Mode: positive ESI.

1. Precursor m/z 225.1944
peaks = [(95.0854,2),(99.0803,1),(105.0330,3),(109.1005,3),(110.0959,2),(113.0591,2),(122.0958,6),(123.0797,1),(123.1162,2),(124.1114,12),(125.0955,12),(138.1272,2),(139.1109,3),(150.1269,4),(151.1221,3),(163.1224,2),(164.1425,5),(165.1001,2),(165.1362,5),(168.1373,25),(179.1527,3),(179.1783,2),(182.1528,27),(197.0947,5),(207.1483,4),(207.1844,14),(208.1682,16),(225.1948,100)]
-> C13H25N2O+; most likely C13H24N2O as [M+H]+. No structure assigned. RT 7.0 min.

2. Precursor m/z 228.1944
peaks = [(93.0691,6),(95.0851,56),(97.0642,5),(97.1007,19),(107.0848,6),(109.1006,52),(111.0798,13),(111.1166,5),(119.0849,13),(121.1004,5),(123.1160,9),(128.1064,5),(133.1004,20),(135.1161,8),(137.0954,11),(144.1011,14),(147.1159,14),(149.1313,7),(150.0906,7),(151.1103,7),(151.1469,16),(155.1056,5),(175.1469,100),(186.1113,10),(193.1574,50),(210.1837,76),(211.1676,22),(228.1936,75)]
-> Composition C13H26NO2+; not identified further. RT 5.9 min.

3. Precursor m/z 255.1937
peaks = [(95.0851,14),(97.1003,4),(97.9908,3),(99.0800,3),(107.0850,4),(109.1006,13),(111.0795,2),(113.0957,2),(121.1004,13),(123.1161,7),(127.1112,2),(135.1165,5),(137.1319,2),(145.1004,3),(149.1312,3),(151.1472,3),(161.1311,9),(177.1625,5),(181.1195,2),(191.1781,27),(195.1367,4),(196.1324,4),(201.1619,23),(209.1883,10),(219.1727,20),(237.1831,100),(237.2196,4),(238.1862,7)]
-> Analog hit: FA 18:2;O | [M+H]+ | delta -42.0470 | -C3H6. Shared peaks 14, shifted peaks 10. So [M+H]+ of C15H26O3. The formula is firmer than the structure. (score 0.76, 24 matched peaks). RT 7.2 min.

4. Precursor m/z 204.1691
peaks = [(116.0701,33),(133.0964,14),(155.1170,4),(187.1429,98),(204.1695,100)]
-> Composition C9H22N3O2+; not identified further. RT 6.7 min.
Structure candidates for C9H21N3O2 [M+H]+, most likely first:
- 10% methyl N-[3-(4-aminobutylamino)propyl]carbamate, COC(=O)NCCCNCCCCN
- 3% NCCCNCCCCNC(=O)CO (in silico)
- 3% methyl N-[4-(3-aminopropylamino)butyl]carbamate, COC(=O)NCCCCNCCCN (in silico)
- 84% not listed

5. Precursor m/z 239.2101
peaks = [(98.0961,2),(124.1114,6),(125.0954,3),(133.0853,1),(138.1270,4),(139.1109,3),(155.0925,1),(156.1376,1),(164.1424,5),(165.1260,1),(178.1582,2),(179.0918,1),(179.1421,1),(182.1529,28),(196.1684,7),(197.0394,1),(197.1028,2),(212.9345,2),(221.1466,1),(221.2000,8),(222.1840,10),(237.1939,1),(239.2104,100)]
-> C14H27N2O+; most likely C14H26N2O as [M+H]+. No structure assigned. RT 5.4 min.

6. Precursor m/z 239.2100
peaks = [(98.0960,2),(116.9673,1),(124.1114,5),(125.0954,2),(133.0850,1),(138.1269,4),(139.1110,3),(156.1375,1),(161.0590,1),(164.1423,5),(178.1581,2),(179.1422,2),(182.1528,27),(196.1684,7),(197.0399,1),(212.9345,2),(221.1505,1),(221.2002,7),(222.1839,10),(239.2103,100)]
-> C14H27N2O+; most likely C14H26N2O as [M+H]+. No structure assigned. RT 7.5 min.

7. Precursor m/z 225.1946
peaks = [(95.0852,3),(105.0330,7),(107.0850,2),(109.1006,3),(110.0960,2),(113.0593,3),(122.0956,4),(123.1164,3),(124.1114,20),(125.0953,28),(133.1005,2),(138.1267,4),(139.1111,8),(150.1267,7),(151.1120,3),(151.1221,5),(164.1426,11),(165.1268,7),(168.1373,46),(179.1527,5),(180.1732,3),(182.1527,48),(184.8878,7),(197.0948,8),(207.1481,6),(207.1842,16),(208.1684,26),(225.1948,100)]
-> C13H25N2O+; most likely C13H24N2O as [M+H]+. No structure assigned. RT 5.6 min.

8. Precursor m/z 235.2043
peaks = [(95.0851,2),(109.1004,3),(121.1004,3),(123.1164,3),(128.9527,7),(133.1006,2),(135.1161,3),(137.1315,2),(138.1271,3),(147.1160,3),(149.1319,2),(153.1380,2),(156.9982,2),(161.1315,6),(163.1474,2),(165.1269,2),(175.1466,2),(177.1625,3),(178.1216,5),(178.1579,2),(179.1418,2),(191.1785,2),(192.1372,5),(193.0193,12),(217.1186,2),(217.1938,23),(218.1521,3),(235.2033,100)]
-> Composition C16H27O+; not identified further. RT 7.6 min.
Structure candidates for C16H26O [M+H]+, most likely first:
- 21% C=C1CCC2OC2(C)CCCC2C1CC2(C)C
- 8% C=C1C(C)CC2OC2(C)CCC2C1CC2(C)C
- 71% not listed

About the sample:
Organism or sample type: Mus musculus
Method: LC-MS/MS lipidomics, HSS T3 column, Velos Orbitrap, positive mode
Strain: C57BL/6J
Material: lung
Project: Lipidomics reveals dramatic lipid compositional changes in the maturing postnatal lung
